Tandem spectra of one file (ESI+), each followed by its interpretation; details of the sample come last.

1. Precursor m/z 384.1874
83.0487 17 C5H7O+
119.0694 29 C5H11O3+
127.0384 19 C6H7O3+
145.0281 18 C9H5O2+
145.0504 37 C6H9O4+
177.0543 100 C10H9O3+
227.0939 22
245.0671 16
245.1048 81
263.1129 89 C11H19O7+
Call: Ion C15H30NO10+, likely [M+NH4]+ of C15H26O10; structure open. Class: Saccharolipids. RT = 104 s

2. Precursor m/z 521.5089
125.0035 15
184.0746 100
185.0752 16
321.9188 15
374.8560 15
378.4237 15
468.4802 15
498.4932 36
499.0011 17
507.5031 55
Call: No confident match or formula. RT = 442 s

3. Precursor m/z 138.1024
80.9478 3
96.0420 2
97.0778 3
109.0764 3 C6H9N2+ (loss of CH3N)
120.0683 4
122.0843 2
138.1018 100 precursor
Call: Ion formula C7H12N3+; adduct and structure open. RT = 874 s

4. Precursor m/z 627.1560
85.0269 4
135.1153 4
145.0490 5 C6H9O4+
303.0529 100 C15H11O7+
304.0513 11
305.0596 5
465.1034 13 C21H21O12+
487.1243 6 C24H23O11+
489.9317 6
625.2620 4
Call: Ion formula C27H31O17+; adduct and structure open. Class: Flavonoids. RT = 124 s

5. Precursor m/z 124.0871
83.0613 2 C4H7N2+ (loss of C2H3N)
94.0118 1
96.0440 1
107.0593 2 C6H7N2+ (loss of NH3)
107.0836 1
124.0874 100 precursor
Call: Ion formula C6H10N3+; adduct and structure open. RT = 749 s

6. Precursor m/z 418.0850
144.0027 16
274.0437 17
317.0661 24
346.0672 18
347.0779 100
367.0685 51
376.0701 19 C18H13F3N3OS+ (loss of C2H2O)
387.0327 19
387.0824 45
418.0825 56 precursor
Call: Formula C20H14F3N3O2S ([M+H]+), rings plus double bonds: 14. No structure assigned. RT = 199 s

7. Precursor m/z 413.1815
121.0660 22 C8H9O+
125.0599 64 C7H9O2+
143.0703 67 C7H11O3+
145.1016 40 C11H13+
173.0972 47 C12H13O+
187.1096 45
205.1231 52 C13H17O2+
233.1188 48 C14H17O3+
395.1718 31 C20H27O8+ (loss of H2O)
413.1796 100 precursor
Call: Ion formula C20H29O9+; adduct and structure open. RT = 209 s

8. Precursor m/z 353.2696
81.0708 20 C6H9+
97.0650 17 C6H9O+
111.0771 17
135.1151 36
145.0972 19
161.1316 17 C12H17+
261.2235 100 C18H29O+ (loss of C3H8O3)
335.2616 22 C21H35O3+ (loss of H2O)
349.0568 17
353.2679 36 precursor
Call: Ion formula C21H37O4+; adduct and structure open. RT = 411 s

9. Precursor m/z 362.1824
123.1172 24 C9H15+
159.1184 35 C12H15+
163.0764 9 C10H11O2+
167.0726 21
177.1263 19 C12H17O+
187.1094 19
205.1216 81 C13H17O2+
223.1347 100 C13H19O3+
229.0722 10 C10H13O6+
344.1550 27
Call: Ion formula C16H28NO8+; adduct and structure open. RT = 112 s

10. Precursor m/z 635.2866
447.2158 5
474.2036 5
475.2156 5
487.2122 3
547.2342 3 C33H31N4O4+ (loss of C4H8O2)
547.2725 6 C34H35N4O3+ (loss of C3H4O3)
575.2654 22 C35H35N4O4+ (loss of C2H4O2)
576.2687 8
607.2944 4 C36H39N4O5+ (loss of CO)
635.2868 100 precursor
Call: Ion C37H39N4O6+, likely [M+H]+ of C37H38N4O6; structure open. Class: Tetrapyrroles and derivatives. RT = 624 s

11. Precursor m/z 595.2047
85.0304 24
129.0516 18
153.0212 32
207.0663 14 C11H11O4+
285.0768 28 C16H13O5+
287.0918 100 C16H15O5+
337.1094 46 C20H17O5+
447.1330 18 C22H23O10+
449.1400 19
555.2266 19
Call: Ion formula C28H35O14+; adduct and structure open. Class: Flavonoids. RT = 208 s

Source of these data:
Source: Citrus sinensis
Acquired on: maXis 4G
Preparation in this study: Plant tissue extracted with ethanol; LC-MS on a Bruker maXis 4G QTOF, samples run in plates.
Hlb disease rating: 3
Strain: Hamlin
Genotype: rootstock: Swingle
Material: Leaf
Study: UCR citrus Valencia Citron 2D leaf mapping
